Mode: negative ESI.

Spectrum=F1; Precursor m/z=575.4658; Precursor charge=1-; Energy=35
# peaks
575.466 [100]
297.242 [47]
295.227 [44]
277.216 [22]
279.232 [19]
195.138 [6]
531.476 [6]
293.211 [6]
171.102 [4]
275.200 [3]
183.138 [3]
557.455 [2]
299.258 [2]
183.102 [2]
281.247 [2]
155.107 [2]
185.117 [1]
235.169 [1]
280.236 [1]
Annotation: Ion formula C36H63O5-; adduct and structure open. Class: Fatty Acyls. (p = 1.00). tR 3.3 min.
Peak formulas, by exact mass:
  575.466 C36H63O5- (precursor)
  557.455 C36H61O4- (loss of H2O)
  531.476 C35H63O3- (loss of CO2)
  299.258 C18H35O3-
  297.242 C18H33O3-
  295.227 C18H31O3-
  293.211 C18H29O3-
  281.247 C18H33O2-
  279.232 C18H31O2-
  277.216 C18H29O2-
  275.200 C18H27O2-
  195.138 C12H19O2-
  183.138 C11H19O2-
  183.102 C10H15O3-
  171.102 C9H15O3-

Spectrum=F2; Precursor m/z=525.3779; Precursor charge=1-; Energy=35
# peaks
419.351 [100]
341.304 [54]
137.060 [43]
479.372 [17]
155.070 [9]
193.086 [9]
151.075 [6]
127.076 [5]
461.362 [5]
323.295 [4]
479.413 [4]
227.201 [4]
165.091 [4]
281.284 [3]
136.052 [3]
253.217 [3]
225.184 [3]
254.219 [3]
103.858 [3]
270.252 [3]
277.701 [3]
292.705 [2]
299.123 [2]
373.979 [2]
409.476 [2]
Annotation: Ion formula C30H53O7-; adduct and structure open. (p = 0.99). tR 3.4 min.
Peak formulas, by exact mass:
  479.372 C29H51O5- (loss of CH2O2)
  461.362 C29H49O4- (loss of CH2O2 + H2O)
  419.351 C27H47O3-
  341.304 C21H41O3-
  323.295 C21H39O2-
  227.201 C14H27O2-
  193.086 C11H13O3-
  155.070 C8H11O3-
  151.075 C9H11O2-
  137.060 C8H9O2-
  127.076 C7H11O2-

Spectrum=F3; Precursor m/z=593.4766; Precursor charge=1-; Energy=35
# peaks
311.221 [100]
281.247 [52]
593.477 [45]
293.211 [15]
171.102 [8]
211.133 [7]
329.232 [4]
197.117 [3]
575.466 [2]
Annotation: Ion formula C36H65O6-; adduct and structure open. Class: Fatty Acyls. (p = 1.00). tR 3.5 min.
Peak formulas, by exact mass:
  593.477 C36H65O6- (precursor)
  329.232 C18H33O5-
  311.221 C18H31O4-
  293.211 C18H29O3-
  281.247 C18H33O2-
  211.133 C12H19O3-
  171.102 C9H15O3-

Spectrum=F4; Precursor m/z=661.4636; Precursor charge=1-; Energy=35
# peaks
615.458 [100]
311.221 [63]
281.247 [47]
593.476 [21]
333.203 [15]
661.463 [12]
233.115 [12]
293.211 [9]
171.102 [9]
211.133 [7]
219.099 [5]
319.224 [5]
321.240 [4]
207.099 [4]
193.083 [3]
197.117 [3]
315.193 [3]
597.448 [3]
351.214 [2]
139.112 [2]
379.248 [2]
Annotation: Ion formula C37H66NaO8-; adduct and structure open. Class: Fatty Acyls. Another ion of the same compound would help confirm this. (p = 0.98). tR 3.5 min.
Peak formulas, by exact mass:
  661.463 C37H66NaO8- (precursor)
  615.458 C36H64NaO6- (loss of CH2O2)
  233.115 C12H18NaO3-
  219.099 C11H16NaO3-
  207.099 C10H16NaO3-
  171.102 C9H15O3-

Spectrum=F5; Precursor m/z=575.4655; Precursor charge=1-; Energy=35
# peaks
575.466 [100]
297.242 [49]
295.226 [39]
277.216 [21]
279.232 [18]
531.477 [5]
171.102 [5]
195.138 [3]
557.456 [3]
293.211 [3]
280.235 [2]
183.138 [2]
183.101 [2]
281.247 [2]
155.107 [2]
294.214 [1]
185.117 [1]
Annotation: Ion formula C36H63O5-; adduct and structure open. Class: Fatty Acyls. (p = 1.00). tR 3.4 min.
Peak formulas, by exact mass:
  575.466 C36H63O5- (precursor)
  557.456 C36H61O4- (loss of H2O)
  531.477 C35H63O3- (loss of CO2)
  297.242 C18H33O3-
  295.226 C18H31O3-
  293.211 C18H29O3-
  279.232 C18H31O2-
  277.216 C18H29O2-
  195.138 C12H19O2-
  183.138 C11H19O2-
  171.102 C9H15O3-

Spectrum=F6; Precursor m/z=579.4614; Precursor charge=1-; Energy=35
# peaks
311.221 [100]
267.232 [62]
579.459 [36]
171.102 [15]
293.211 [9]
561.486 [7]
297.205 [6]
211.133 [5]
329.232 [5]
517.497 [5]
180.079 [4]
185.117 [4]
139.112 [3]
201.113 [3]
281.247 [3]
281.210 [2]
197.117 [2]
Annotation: Ion formula C35H63O6-; adduct and structure open. Class: Fatty Acyls. (p = 0.99). tR 3.3 min.
Peak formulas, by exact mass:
  579.459 C35H63O6- (precursor)
  329.232 C18H33O5-
  311.221 C18H31O4-
  297.205 C17H29O4-
  293.211 C18H29O3-
  267.232 C17H31O2-
  211.133 C12H19O3-
  171.102 C9H15O3-

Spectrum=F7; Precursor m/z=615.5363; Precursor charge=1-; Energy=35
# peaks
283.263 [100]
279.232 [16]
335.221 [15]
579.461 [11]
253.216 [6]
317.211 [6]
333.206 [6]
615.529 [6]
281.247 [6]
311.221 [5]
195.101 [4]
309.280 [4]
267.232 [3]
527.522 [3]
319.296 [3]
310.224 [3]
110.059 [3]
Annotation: C40H71O4-; most likely C40H72O4 as [M-H]-. No structure assigned. (p = 0.92). tR 3.5 min.
Peak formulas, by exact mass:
  615.529 C40H71O4- (precursor)
  335.221 C20H31O4-
  333.206 C20H29O4-
  317.211 C20H29O3-
  311.221 C18H31O4-
  283.263 C18H35O2-
  281.247 C18H33O2-
  279.232 C18H31O2-
  253.216 C16H29O2-
Chance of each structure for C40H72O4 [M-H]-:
  0.28 9-octadecanoyloxydocosa-10,13,16-trienoic acid, CCCCCC=CCC=CCC=CC(CCCCCCCC(=O)O)OC(=O)CCCCCCCCCCCCCCCCC
  0.72 something else

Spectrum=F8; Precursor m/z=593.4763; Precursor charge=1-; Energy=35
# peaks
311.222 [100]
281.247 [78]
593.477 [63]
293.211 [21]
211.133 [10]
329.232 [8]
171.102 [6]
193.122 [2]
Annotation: Ion formula C36H65O6-; adduct and structure open. Class: Fatty Acyls. (p = 1.00). tR 3.3 min.
Peak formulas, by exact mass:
  593.477 C36H65O6- (precursor)
  329.232 C18H33O5-
  311.222 C18H31O4-
  293.211 C18H29O3-
  281.247 C18H33O2-
  211.133 C12H19O3-
  171.102 C9H15O3-

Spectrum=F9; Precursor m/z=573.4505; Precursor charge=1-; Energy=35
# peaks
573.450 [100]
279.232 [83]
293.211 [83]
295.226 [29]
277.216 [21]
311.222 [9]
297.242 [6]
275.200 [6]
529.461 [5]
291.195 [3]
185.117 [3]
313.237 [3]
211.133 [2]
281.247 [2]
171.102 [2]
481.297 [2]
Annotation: Ion formula C36H61O5-; adduct and structure open. Class: Fatty Acyls. (p = 1.00). tR 3.4 min.
Peak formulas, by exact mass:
  573.450 C36H61O5- (precursor)
  529.461 C35H61O3- (loss of CO2)
  311.222 C18H31O4-
  297.242 C18H33O3-
  295.226 C18H31O3-
  293.211 C18H29O3-
  291.195 C18H27O3-
  279.232 C18H31O2-
  277.216 C18H29O2-
  275.200 C18H27O2-

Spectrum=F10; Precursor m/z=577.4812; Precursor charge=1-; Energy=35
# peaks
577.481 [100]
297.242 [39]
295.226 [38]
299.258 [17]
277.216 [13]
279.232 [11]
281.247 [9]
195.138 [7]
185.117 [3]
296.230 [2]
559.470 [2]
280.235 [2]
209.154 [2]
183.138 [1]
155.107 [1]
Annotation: Ion formula C36H65O5-; adduct and structure open. Class: Fatty Acyls. (p = 0.97). tR 3.5 min.
Peak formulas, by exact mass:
  577.481 C36H65O5- (precursor)
  559.470 C36H63O4- (loss of H2O)
  299.258 C18H35O3-
  297.242 C18H33O3-
  295.226 C18H31O3-
  281.247 C18H33O2-
  279.232 C18H31O2-
  277.216 C18H29O2-
  195.138 C12H19O2-
  185.117 C10H17O3-

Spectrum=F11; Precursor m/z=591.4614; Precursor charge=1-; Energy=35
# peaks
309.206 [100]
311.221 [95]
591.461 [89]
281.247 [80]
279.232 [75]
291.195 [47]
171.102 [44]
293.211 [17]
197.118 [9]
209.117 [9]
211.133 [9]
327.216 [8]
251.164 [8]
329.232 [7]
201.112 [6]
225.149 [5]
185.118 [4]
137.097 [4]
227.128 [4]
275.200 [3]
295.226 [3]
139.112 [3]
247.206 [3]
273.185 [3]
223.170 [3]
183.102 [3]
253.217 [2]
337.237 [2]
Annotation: Ion formula C36H63O6-; adduct and structure open. Class: Fatty Acyls. (p = 1.00). tR 3.4 min.
Peak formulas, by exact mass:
  591.461 C36H63O6- (precursor)
  329.232 C18H33O5-
  327.216 C18H31O5-
  311.221 C18H31O4-
  309.206 C18H29O4-
  293.211 C18H29O3-
  291.195 C18H27O3-
  281.247 C18H33O2-
  279.232 C18H31O2-
  251.164 C15H23O3-
  225.149 C13H21O3-
  211.133 C12H19O3-
  209.117 C12H17O3-
  201.112 C10H17O4-
  197.118 C11H17O3-
  185.118 C10H17O3-
  171.102 C9H15O3-
  137.097 C9H13O-

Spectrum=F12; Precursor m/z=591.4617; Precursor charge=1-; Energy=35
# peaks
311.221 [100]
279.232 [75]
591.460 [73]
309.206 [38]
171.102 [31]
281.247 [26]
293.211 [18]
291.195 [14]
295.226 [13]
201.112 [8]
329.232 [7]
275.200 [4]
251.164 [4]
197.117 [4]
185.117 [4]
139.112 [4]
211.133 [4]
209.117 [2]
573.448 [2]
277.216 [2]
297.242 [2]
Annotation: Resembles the [M-H]- spectrum of *OC(C=CCCCCCCCC)CCCCCCC(=O)O with * = one 17:1 acyl chain (m/z 547.4732); the precursor differs by +CO2. Likely C36H64O6, observed as [M-H]-. The link is tentative. tR 3.3 min.
Peak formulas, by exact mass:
  591.460 C36H63O6- (precursor)
  311.221 C18H31O4-
  309.206 C18H29O4-
  297.242 C18H33O3-
  281.247 C18H33O2-
  279.232 C18H31O2-

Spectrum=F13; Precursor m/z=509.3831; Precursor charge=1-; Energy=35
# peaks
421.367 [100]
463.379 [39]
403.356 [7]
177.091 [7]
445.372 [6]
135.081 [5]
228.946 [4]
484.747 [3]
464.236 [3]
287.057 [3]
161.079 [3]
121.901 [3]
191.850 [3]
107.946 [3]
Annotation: Ion formula C30H53O6-; adduct and structure open. (p = 0.99). tR 3.4 min.
Peak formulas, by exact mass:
  463.379 C29H51O4- (loss of CH2O2)
  421.367 C27H49O3- (loss of C3H4O3)
  403.356 C27H47O2-
  177.091 C11H13O2-
  135.081 C9H11O-

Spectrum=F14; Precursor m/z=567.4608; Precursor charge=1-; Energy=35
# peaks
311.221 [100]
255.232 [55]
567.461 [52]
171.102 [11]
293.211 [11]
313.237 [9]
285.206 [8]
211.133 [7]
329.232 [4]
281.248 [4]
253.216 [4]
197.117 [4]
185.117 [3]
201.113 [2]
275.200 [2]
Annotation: Ion formula C34H63O6-; adduct and structure open. Class: Fatty Acyls. (p = 0.99). tR 3.5 min.
Peak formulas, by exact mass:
  567.461 C34H63O6- (precursor)
  329.232 C18H33O5-
  313.237 C18H33O4-
  311.221 C18H31O4-
  293.211 C18H29O3-
  285.206 C16H29O4-
  255.232 C16H31O2-
  211.133 C12H19O3-
  171.102 C9H15O3-

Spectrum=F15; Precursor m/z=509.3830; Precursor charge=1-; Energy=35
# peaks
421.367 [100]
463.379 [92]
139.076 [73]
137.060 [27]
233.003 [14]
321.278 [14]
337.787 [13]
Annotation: Ion formula C30H53O6-; adduct and structure open. (p = 0.99). tR 3.5 min.
Peak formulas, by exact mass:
  463.379 C29H51O4- (loss of CH2O2)
  421.367 C27H49O3- (loss of C3H4O3)
  321.278 C21H37O2-
  139.076 C8H11O2-
  137.060 C8H9O2-

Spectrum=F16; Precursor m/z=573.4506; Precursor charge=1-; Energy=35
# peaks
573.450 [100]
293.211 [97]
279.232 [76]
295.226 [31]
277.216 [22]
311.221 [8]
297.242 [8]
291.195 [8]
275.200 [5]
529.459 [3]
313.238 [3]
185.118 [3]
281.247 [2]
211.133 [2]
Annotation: Ion formula C36H61O5-; adduct and structure open. Class: Fatty Acyls. (p = 1.00). tR 3.3 min.
Peak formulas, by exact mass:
  573.450 C36H61O5- (precursor)
  311.221 C18H31O4-
  297.242 C18H33O3-
  295.226 C18H31O3-
  293.211 C18H29O3-
  291.195 C18H27O3-
  279.232 C18H31O2-
  277.216 C18H29O2-
  275.200 C18H27O2-

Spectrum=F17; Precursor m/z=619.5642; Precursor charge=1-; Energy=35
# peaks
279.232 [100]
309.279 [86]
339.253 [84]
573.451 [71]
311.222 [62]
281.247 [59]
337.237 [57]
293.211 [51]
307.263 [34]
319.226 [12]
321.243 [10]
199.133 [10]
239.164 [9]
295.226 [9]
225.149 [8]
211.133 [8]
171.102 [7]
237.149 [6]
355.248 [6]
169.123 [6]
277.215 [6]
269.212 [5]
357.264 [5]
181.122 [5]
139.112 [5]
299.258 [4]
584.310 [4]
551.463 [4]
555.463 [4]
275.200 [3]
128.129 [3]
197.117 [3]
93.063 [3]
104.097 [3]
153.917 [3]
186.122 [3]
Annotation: Ion formula C40H75O4-; adduct and structure open. Class: Fatty Acyls. (p = 0.91). tR 3.5 min.
Peak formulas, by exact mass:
  339.253 C20H35O4-
  337.237 C20H33O4-
  321.243 C20H33O3-
  319.226 C20H31O3-
  311.222 C18H31O4-
  309.279 C20H37O2-
  307.263 C20H35O2-
  299.258 C18H35O3-
  295.226 C18H31O3-
  293.211 C18H29O3-
  281.247 C18H33O2-
  279.232 C18H31O2-
  277.215 C18H29O2-
  269.212 C16H29O3-
  239.164 C14H23O3-
  237.149 C14H21O3-
  225.149 C13H21O3-
  211.133 C12H19O3-
  199.133 C11H19O3-
  181.122 C11H17O2-
  171.102 C9H15O3-
  169.123 C10H17O2-
  139.112 C9H15O-

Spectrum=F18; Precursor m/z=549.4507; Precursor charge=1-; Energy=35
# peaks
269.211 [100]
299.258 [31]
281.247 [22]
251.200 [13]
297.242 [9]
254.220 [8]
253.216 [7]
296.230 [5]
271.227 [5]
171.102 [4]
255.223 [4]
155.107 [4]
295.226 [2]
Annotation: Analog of *OC(C=CCCCCCCCC)CCCCCCC(=O)O with * = one 16:1 acyl chain; mass difference +15.9949, +O. Ion C34H61O5-, neutral C34H62O5. The link is tentative. tR 3.4 min.
Peak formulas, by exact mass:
  297.242 C18H33O3-
  295.226 C18H31O3-
  281.247 C18H33O2-
  271.227 C16H31O3-
  269.211 C16H29O3-
  253.216 C16H29O2-

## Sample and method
Organism or sample type: Homo sapiens
Instrument: Obitrap ID-X Tribrid
Sample: material: tibial bone; time: 872 days post-mortem; method: HILIC, negative ESI, metabolomics; clinical group: deceased body donor; decomposition stage: Skeletonised
Dataset: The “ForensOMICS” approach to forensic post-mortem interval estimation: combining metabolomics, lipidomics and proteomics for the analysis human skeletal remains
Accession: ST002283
